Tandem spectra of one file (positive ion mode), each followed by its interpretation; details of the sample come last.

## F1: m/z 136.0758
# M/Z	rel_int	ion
55.9350	7
59.0497	16	C3H7O+ (C5H3N lost)
73.0288	9
73.0652	9
77.0993	3
81.0701	13	C6H9+ (C2HNO lost)
82.0368	3
84.8989	4
91.0544	36	C7H7+ (CH3NO lost)
94.0653	7	C6H8N+ (C2H2O lost)
96.0446	4	C5H6NO+ (C3H4 lost)
110.0601	4	C6H8NO+ (C2H2 lost)
118.0653	14	C8H8N+ (H2O lost)
128.9509	7
136.0759	100	C8H10NO+ precursor
Interpretation: Composition C8H10NO+; not identified further. Estimated probability 1.00. RT = 0.4 min

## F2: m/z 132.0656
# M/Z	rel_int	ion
55.0184	6	C3H3O+ (C2H7NO2 lost)
69.0703	9
72.0447	10	C3H6NO+ (C2H4O2 lost)
72.0811	85
72.9374	39
86.0602	9	C4H8NO+ (CH2O2 lost)
86.0966	25
87.0442	22	C4H7O2+ (CH3NO lost)
88.0044	11
89.0020	8
89.0598	11	C4H9O2+ (HNCO lost)
90.9478	12
100.0394	22	C4H6NO2+ (CH4O lost)
107.9505	8
113.9638	37
114.0915	26
115.0391	100	C5H7O3+ (NH3 lost)
125.0026	11
Interpretation: Composition C5H10NO3+; not identified further. Estimated probability 0.98. RT = 0.4 min

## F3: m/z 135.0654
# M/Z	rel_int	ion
55.9350	14
59.0497	100	C3H7O+ (C2H4O3 lost)
60.0530	4
73.0287	9	C3H5O2+ (C2H6O2 lost)
73.0652	12	C4H9O+ (CH2O3 lost)
75.0444	12	C3H7O2+ (C2H4O2 lost)
81.0701	3
90.9477	9
91.0543	15
94.0652	7
102.0187	11
103.0391	33	C4H7O3+ (CH4O lost)
104.9509	3
106.9921	3
117.0548	33	C5H9O3+ (H2O lost)
118.0651	7
125.0027	4
135.0668	19	C5H11O4+ precursor
Interpretation: Ion C5H11O4+, likely [M+H]+ of C5H10O4; structure open. Estimated probability 0.99. RT = 0.5 min

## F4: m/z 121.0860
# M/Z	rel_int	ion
59.0496	100	C3H7O+ (C2H6O2 lost)
61.0401	11
62.9295	4
79.0181	4
79.0544	13
84.9599	6
89.0599	7	C4H9O2+ (CH4O lost)
93.0698	4
105.0336	6
Interpretation: Ion C5H13O3+, likely [M+H]+ of C5H12O3; structure open. Estimated probability 0.96. RT = 0.5 min.
Structure candidates for C5H12O3 [M+H]+, most likely first: 2-(2-Methoxyethoxy)ethanol, COCCOCCO, p=38%; not listed, p=62%

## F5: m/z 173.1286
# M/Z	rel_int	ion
90.9034	6
90.9479	8
95.0857	13	C7H11+ (CH6N2O2 lost)
97.0649	12	C6H9O+ (C2H8N2O lost)
99.0443	6	C5H7O2+ (C3H10N2 lost)
99.0918	32	C5H11N2+ (C3H6O2 lost)
100.0758	100	C5H10NO+ (C3H7NO lost)
100.1121	7	C6H14N+ (C2H3NO2 lost)
101.0793	7
109.1012	7
117.1023	25	C5H13N2O+ (C3H4O lost)
128.1437	6
131.9301	15
131.9513	7
139.0757	12
149.9407	18
149.9614	12
167.9720	7
Interpretation: Ion C8H17N2O2+, likely [M+H]+ of C8H16N2O2; structure open. Class: Carboxylic acids and derivatives. Estimated probability 0.98. RT = 0.6 min.
Structure candidates for C8H16N2O2 [M+H]+, most likely first: N-[2-(propanoylamino)ethyl]propanamide, CCC(=O)NCCNC(=O)CC, p=13%; not listed, p=87%

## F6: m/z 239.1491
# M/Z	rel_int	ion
59.0497	23	C3H7O+
89.0598	100	C4H9O2+
90.0631	5
90.9768	4
101.0598	18	C5H9O2+
105.0336	68	C7H5O+
133.0860	37	C6H13O3+
149.0599	37
150.0632	4
163.0756	46
164.0788	6
181.0497	3
195.1230	4
216.9503	3
239.1489	8	C10H23O6+ precursor
Interpretation: Composition C10H23O6+; not identified further. Possibly formed in the source. Estimated probability 0.97. RT = 0.9 min

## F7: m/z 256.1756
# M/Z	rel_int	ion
89.0598	100	C4H9O2+ from *CCOCCO
90.0631	4
105.0337	5	C7H5O+
133.0861	63	C6H13O3+ from *CCOCCOCCO
134.0893	4
149.0600	12
151.0966	4	C6H15O4+ from *OCCOCCOCCO
177.1122	5	C8H17O4+ from *CCOCCOCCOCCO
195.1227	3
239.1492	63	C10H23O6+ (NH3 lost)
240.1525	9
Interpretation: Best structure, with high confidence: pentaethylene glycol, OCCOCCOCCOCCOCCO (C10H22O6, [M+NH4]+). Estimated probability 0.90. RT = 0.9 min.
Structure candidates for C10H22O6 [M+NH4]+, most likely first: pentaethylene glycol, OCCOCCOCCOCCOCCO, p=90%; not listed, p=10%

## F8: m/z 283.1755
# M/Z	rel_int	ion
87.0443	6	C4H7O2+
89.0598	100	C4H9O2+
90.0632	3
105.0335	11
133.0861	46	C6H13O3+
134.0896	3
163.0756	19
177.1123	5	C8H17O4+
239.1490	5	C10H23O6+ (C2H4O lost)
276.8940	3
283.1747	4	C12H27O7+ precursor
Interpretation: C12H26O7, [M+H]+: Hexaethylene glycol or an isomer (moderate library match). OCCOCCOCCOCCOCCOCCO. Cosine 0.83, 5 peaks. RT = 1.8 min

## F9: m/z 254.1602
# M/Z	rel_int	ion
87.0443	100	C4H7O2+
88.0476	6
89.0598	13	C4H9O2+
90.9766	5
105.0337	6	C7H5O+
115.0755	4	C6H11O2+
121.0861	5	C5H13O3+
131.0704	7	C6H11O3+
133.0861	10	C6H13O3+
141.0547	4
149.0598	23
197.1175	5
207.1228	11	C9H19O5+ (CH5NO lost)
213.9227	4
232.9278	4
Interpretation: Ion C10H24NO6+, likely [M+NH4]+ of C10H20O6; structure open. Estimated probability 0.97. RT = 2.0 min

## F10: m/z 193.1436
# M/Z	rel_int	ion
57.0341	6	C3H5O+
58.0657	8
59.0497	100	C3H7O+
60.0530	3
117.0911	4	C6H13O2+ (C3H8O2 lost)
133.0650	4
135.0442	21
Interpretation: Ion C9H21O4+, likely [M+H]+ of C9H20O4; structure open. Class: Organooxygen compounds. Estimated probability 0.99. RT = 2.0 min.
Structure candidates for C9H20O4 [M+H]+, most likely first: 2-[2-(2-hydroxypropoxy)propoxy]propan-1-ol, CC(O)COC(C)COC(C)CO, p=34%; 3-[3-(3-hydroxypropoxy)propoxy]propan-1-ol, OCCCOCCCOCCCO, p=28%; 1-[2-(2-hydroxypropoxy)propoxy]propan-2-ol, CC(O)COCC(C)OCC(C)O, p=5%; not listed, p=33%

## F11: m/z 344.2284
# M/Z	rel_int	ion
89.0599	100	C4H9O2+ from *CCOCCO
90.0632	4
105.0337	12	C7H5O+
133.0862	61	C6H13O3+ from *CCOCCOCCO
134.0893	4
163.0756	14	C10H11O2+
164.0789	4
177.1125	11	C8H17O4+ from *CCOCCOCCOCCO
327.2019	26	C14H31O8+ (NH3 lost)
328.2054	4
Interpretation: Best structure, with high confidence: heptaethylene glycol, OCCOCCOCCOCCOCCOCCOCCO (C14H30O8, [M+NH4]+). Class: Organooxygen compounds. Estimated probability 0.95. RT = 2.1 min.
Structure candidates for C14H30O8 [M+NH4]+, most likely first: heptaethylene glycol, OCCOCCOCCOCCOCCOCCOCCO, p=95%; not listed, p=5%

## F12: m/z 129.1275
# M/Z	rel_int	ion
55.0548	10	C4H7+ (C4H10O lost)
57.0704	4
69.0703	100	C5H9+ (C3H8O lost)
70.0736	6
74.0968	5
83.0857	6	C6H11+ (C2H6O lost)
84.0810	4
87.0042	22
88.9528	8
97.0078	4
111.1170	44	C8H15+ (H2O lost)
112.1203	4
113.9639	18
Interpretation: Ion C8H17O+, likely [M+H]+ of C8H16O; structure open. Estimated probability 0.91. RT = 2.1 min

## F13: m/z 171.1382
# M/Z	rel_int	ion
55.0548	30	C4H7+
67.0548	25	C5H7+
69.0702	40	C5H9+
71.0495	64	C4H7O+
83.0857	39	C6H11+ (C4H8O2 lost)
84.9600	24
85.0649	20	C5H9O+ (C5H10O lost)
88.9527	39
89.9400	25
93.0700	52	C7H9+ (C3H10O2 lost)
100.1123	43
107.0857	50	C8H11+ (C2H8O2 lost)
109.1014	27	C8H13+ (C2H6O2 lost)
111.0806	100	C7H11O+ (C3H8O lost)
125.0962	95	C8H13O+ (C2H6O lost)
130.9666	73
148.9772	92
153.0911	39
Interpretation: Ion C10H19O2+, likely [M+H]+ of C10H18O2; structure open. Estimated probability 0.93. RT = 2.2 min

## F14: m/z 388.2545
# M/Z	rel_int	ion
87.0443	6	C4H7O2+
89.0599	100	C4H9O2+ from *CCOCCO
90.0631	4
133.0861	64	C6H13O3+ from *CCOCCOCCO
134.0894	4
177.1124	12	C8H17O4+ from *CCOCCOCCOCCO
371.2281	15	C16H35O9+ (NH3 lost)
Interpretation: Best structure, with high confidence: Octaethylene glycol, OCCOCCOCCOCCOCCOCCOCCOCCO (C16H34O9, [M+NH4]+). Class: Organooxygen compounds. Estimated probability 0.90. RT = 2.3 min.
Structure candidates for C16H34O9 [M+NH4]+, most likely first: Octaethylene glycol, OCCOCCOCCOCCOCCOCCOCCOCCO, p=90%; not listed, p=10%

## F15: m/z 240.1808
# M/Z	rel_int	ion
59.0497	70	C3H7O+
60.0813	4
89.0599	5	C4H9O2+ from *COCCOC
101.0598	11	C5H9O2+
103.0755	100	C5H11O2+ from *CCOCCOC
104.0788	6
105.0337	28
106.0372	5
137.0599	4
139.0751	3
147.1017	18	C7H15O3+ from *CCOCCOCCOC
149.0599	7
150.0634	7
163.0757	22
164.0791	6
181.0494	4
223.1544	14	C10H23O5+ (NH3 lost)
Interpretation: Best structure, with high confidence: Tetraglyme, COCCOCCOCCOCCOC (C10H22O5, [M+NH4]+). Estimated probability 0.95. RT = 2.3 min.
Structure candidates for C10H22O5 [M+NH4]+, most likely first: Tetraglyme, COCCOCCOCCOCCOC, p=95%; not listed, p=5%

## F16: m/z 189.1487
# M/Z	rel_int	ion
55.0547	8	C4H7+
58.0657	7
67.0546	17	C5H7+
69.0703	12	C5H9+
71.0495	100	C4H7O+
81.0701	13	C6H9+
83.0856	11	C6H11+
85.0651	23	C5H9O+
93.0699	25	C7H9+ (C3H12O3 lost)
107.0857	21	C8H11+ (C2H10O3 lost)
109.1013	16	C8H13+ (C2H8O3 lost)
111.0805	34	C7H11O+ (C3H10O2 lost)
121.9728	8
125.0962	23	C8H13O+ (C2H8O2 lost)
135.1169	12	C10H15+ (3 H2O lost)
153.0911	19
153.1277	11	C10H17O+ (2 H2O lost)
171.1381	35	C10H19O2+ (H2O lost)
Interpretation: Ion C10H21O3+, likely [M+H]+ of C10H20O3; structure open. Estimated probability 0.96. RT = 2.3 min.
Structure candidates for C10H20O3 [M+H]+, most likely first: 10-Hydroxydecanoic acid, O=C(O)CCCCCCCCCO, p=6%; 2,6-Dimethyl-7-octene-2,3,6-triol, C=CC(C)(O)CCC(O)C(C)(C)O, p=4%; not listed, p=90%

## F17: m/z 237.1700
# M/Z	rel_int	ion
59.0497	100	C3H7O+
87.0443	4	C4H7O2+
89.0597	5	C4H9O2+
90.9768	16
103.0755	20	C5H11O2+
105.0337	39
115.0755	5	C6H11O2+
117.0911	4
135.0443	6
149.0600	28
163.0755	33
181.0840	3
213.9227	4
Interpretation: Ion C11H25O5+, likely [M+H]+ of C11H24O5; structure open. Class: Organooxygen compounds. Estimated probability 0.98. RT = 2.3 min.
Structure candidates for C11H24O5 [M+H]+, most likely first: COCCOCCCOCCOCCOC (in silico), p=9%; COCCOCCOCCCOCCCO (in silico), p=3%; OCCCOCCCOCCOCCCO (in silico), p=3%; not listed, p=85%

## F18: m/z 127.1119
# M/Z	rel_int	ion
67.0547	27	C5H7+ (C3H8O lost)
69.0703	76	C5H9+ (C3H6O lost)
70.0736	5
71.0495	16	C4H7O+ (C4H8 lost)
81.0701	8	C6H9+ (C2H6O lost)
84.9599	23
86.9928	4
100.0244	10
102.9703	3
105.0034	5
109.1013	100	C8H13+ (H2O lost)
110.1046	8
127.1119	16	C8H15O+ precursor
Interpretation: Composition C8H15O+; not identified further. Estimated probability 1.00. RT = 2.4 min.
Structure candidates for C8H14O [M+H]+, most likely first: sulcatone, CC(=O)CCC=C(C)C, p=32%; 5-Octen-2-one, CCC=CCCC(C)=O, p=5%; 5-Methyl-5-hepten-2-one, CC=C(C)CCC(C)=O, p=5%; not listed, p=58%

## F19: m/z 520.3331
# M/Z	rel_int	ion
87.0442	7	C4H7O2+
89.0598	100	C4H9O2+ from *CCOCCO
133.0861	57	C6H13O3+ from *CCOCCOCCO
134.0893	6
177.1122	11	C8H17O4+ from *CCOCCOCCOCCO
224.0813	3
493.9691	3
Interpretation: Neutral formula C22H46O12 ([M+NH4]+); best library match undecaethylene glycol, SMILES OCCOCCOCCOCCOCCOCCOCCOCCOCCOCCOCCO. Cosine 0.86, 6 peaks. RT = 2.5 min

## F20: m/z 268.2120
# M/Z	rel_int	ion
57.0340	5	C3H5O+
59.0496	100	C3H7O+
105.0337	3
117.0911	23	C6H13O2+
175.1328	3
251.1857	19	C12H27O5+ (NH3 lost)
Interpretation: Ion C12H30NO5+, likely [M+NH4]+ of C12H26O5; structure open. Class: Organooxygen compounds. Estimated probability 0.97. RT = 2.6 min.
Structure candidates for C12H26O5 [M+NH4]+, most likely first: 3-[3-[3-(3-hydroxypropoxy)propoxy]propoxy]propan-1-ol, OCCCOCCCOCCCOCCCO, p=48%; Tetrapropylene glycol, CC(O)COC(C)COC(C)COC(C)CO, p=23%; not listed, p=29%

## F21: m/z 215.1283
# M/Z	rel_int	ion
69.0703	16	C5H9+
71.0495	19	C4H7O+
79.0544	13	C6H7+
80.9481	43
95.0855	29	C7H11+
97.0649	100	C6H9O+
99.0441	47	C5H7O2+
109.1012	12	C8H13+
111.0442	36	C6H7O2+
121.1013	18	C9H13+ (C2H6O4 lost)
123.0806	31	C8H11O+ (C3H8O3 lost)
126.1278	13
137.0961	27	C9H13O+ (C2H6O3 lost)
139.0756	14	C8H11O2+ (C3H8O2 lost)
141.0911	14	C8H13O2+ (C3H6O2 lost)
155.0705	24	C8H11O3+ (C3H8O lost)
173.0810	24	C8H13O4+ (C3H6 lost)
181.1223	45
Interpretation: Tentative composition C11H19O4+. Estimated probability 0.63. RT = 3.0 min

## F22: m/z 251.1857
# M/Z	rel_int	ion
55.0548	8	C4H7+
57.0704	12	C4H9+
59.0496	12	C3H7O+
83.0857	5	C6H11+
89.0598	100	C4H9O2+
90.0633	6
100.1122	7
101.0599	6
101.0962	3	C6H13O+
123.0418	4
126.1280	6
133.0861	24	C6H13O3+
135.1011	4
145.1226	8	C8H17O2+
155.9596	4
195.1002	4
195.1227	12	C8H19O5+ (C4H8 lost)
233.1162	4
Interpretation: Level 3: C12H26O5 | [M+H]+ | Tetraethyleneglycol monobutyl ether or isomer | CCCCOCCOCCOCCOCCO. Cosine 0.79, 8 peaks. RT = 3.0 min

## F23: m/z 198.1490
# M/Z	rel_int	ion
67.0547	29	C5H7+
69.0703	71	C5H9+
81.0702	43	C6H9+
83.0858	20	C6H11+
93.0701	29	C7H9+
95.0856	50	C7H11+
97.0649	50	C6H9O+
100.0759	21	C5H10NO+ (C6H10O lost)
107.0857	50	C8H11+ (C3H9NO2 lost)
109.1013	22	C8H13+ (C3H7NO2 lost)
121.1013	30	C9H13+ (C2H7NO2 lost)
123.0806	20	C8H11O+ (C3H9NO lost)
128.9509	36
135.1170	94	C10H15+ (CH5NO2 lost)
152.1436	79	C10H18N+ (CH2O2 lost)
153.1276	47	C10H17O+ (CH3NO lost)
180.1385	27	C11H18NO+ (H2O lost)
198.1491	100	C11H20NO2+ precursor
Interpretation: Tentative composition C11H20NO2+. Estimated probability 0.72. RT = 3.1 min

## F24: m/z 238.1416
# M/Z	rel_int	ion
58.0657	10	C3H8N+
59.0497	45	C3H7O+
60.0813	10	C3H10N+
86.0966	16	C5H12N+
89.0598	10
90.9766	8
97.0649	11	C6H9O+
101.0599	11	C5H9O2+
105.0337	100	C7H5O+
123.0805	17	C8H11O+
126.1279	10	C8H16N+
135.0441	8
146.0600	30
147.0680	25
149.0600	34
163.0756	84
198.0915	8
238.1417	26	C11H21NNaO3+ precursor
Interpretation: Composition C11H21NNaO3+; not identified further. This ion alone may not settle the call. Estimated probability 0.96. RT = 3.1 min

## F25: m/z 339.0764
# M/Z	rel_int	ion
65.0391	5	C5H5+
90.9767	7
120.0444	8	C7H6NO+
126.0662	3	C5H8N3O+
127.0505	3	C5H7N2O2+
136.0394	6	C7H6NO2+
138.0553	4	C7H8NO2+
140.0451	3	C5H6N3O2+
148.0506	5	C7H6N3O+
154.0614	17	C6H8N3O2+
155.0691	27	C6H9N3O2+•
156.0770	36	C6H10N3O2+
184.0064	13	C7H6NO3S+
201.0534	5
218.0238	3	C6H8N3O4S+
253.0442	2
273.0981	12	C13H13N4O3+ (H2O2S lost)
339.0762	100	C13H15N4O5S+ precursor
Interpretation: Ion C13H15N4O5S+, likely [M+H]+ of C13H14N4O5S; structure open. Class: Benzene and substituted derivatives. Estimated probability 0.99. RT = 3.2 min.
Structure candidates for C13H14N4O5S [M+H]+, most likely first: COc1cc(NS(=O)(=O)c2ccc(NC=O)cc2)nc(OC)n1, p=49%; COc1cc(OC)nc(NS(=O)(=O)c2ccc(NC=O)cc2)n1 (in silico), p=6%; not listed, p=45%

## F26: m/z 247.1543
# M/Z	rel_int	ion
55.0184	27	C3H3O+
57.0340	8	C3H5O+
59.0496	54	C3H7O+
64.9778	8
71.0497	7	C4H7O+
73.0288	6	C3H5O2+
81.0702	5	C6H9+
95.0855	7	C7H11+
109.0649	10	C7H9O+
111.0805	10	C7H11O+
113.0598	100	C6H9O2+
114.0633	5
123.0804	6	C8H11O+
124.0871	59
125.0962	8	C8H13O+
137.0964	5	C9H13O+
189.1130	5	C9H17O4+ (C3H6O lost)
224.9277	8
Interpretation: Ion C12H23O5+, likely [M+H]+ of C12H22O5; structure open. Estimated probability 0.94. RT = 3.2 min

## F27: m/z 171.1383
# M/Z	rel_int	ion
67.0547	15	C5H7+
72.0447	31
81.0701	23	C6H9+ (C4H10O2 lost)
83.0856	16	C6H11+ (C4H8O2 lost)
84.9599	16
88.9527	56
89.0710	38
95.0857	39	C7H11+ (C3H8O2 lost)
100.1122	98
107.0857	26	C8H11+ (C2H8O2 lost)
109.1013	100	C8H13+ (C2H6O2 lost)
111.0806	35	C7H11O+ (C3H8O lost)
113.0962	17	C7H13O+ (C3H6O lost)
125.0961	24	C8H13O+ (C2H6O lost)
130.9666	37
135.1168	15	C10H15+ (2 H2O lost)
148.9772	29
153.1275	22	C10H17O+ (H2O lost)
Interpretation: Ion C10H19O2+, likely [M+H]+ of C10H18O2; structure open. Estimated probability 0.97. RT = 3.2 min

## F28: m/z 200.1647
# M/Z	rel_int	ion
67.0547	32	C5H7+
69.0703	24	C5H9+
71.0495	23	C4H7O+
81.0701	100	C6H9+
85.0650	53	C5H9O+
95.0856	86	C7H11+
97.0649	12	C6H9O+
107.0856	12	C8H11+ (C3H11NO2 lost)
115.9794	12
121.1013	14	C9H13+ (C2H9NO2 lost)
123.1169	14	C9H15+ (C2H7NO2 lost)
128.9509	46
131.9744	49
147.1170	48	C11H15+ (2 H2O + NH3 lost)
158.9614	23
159.9694	20
165.1277	32	C11H17O+ (H2O + NH3 lost)
183.1381	19	C11H19O2+ (NH3 lost)
Interpretation: Composition C11H22NO2+; not identified further. Estimated probability 0.96. RT = 3.3 min

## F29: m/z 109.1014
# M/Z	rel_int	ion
55.0548	5	C4H7+ (C4H6 lost)
67.0546	100	C5H7+ (C3H6 lost)
68.0580	5
79.0545	3
81.0701	30	C6H9+ (C2H4 lost)
86.9929	5
87.0042	11
100.0245	6
105.0034	7
107.0857	4
109.1014	88	C8H13+ precursor
Interpretation: Composition C8H13+; not identified further. Estimated probability 1.00. RT = 3.3 min

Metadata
Acquired on: Q Exactive
Method: C18 positive mode DDA Q Exactive
Run type: blank
Title: Maternal Infant Mouse Antibiotics
Accession: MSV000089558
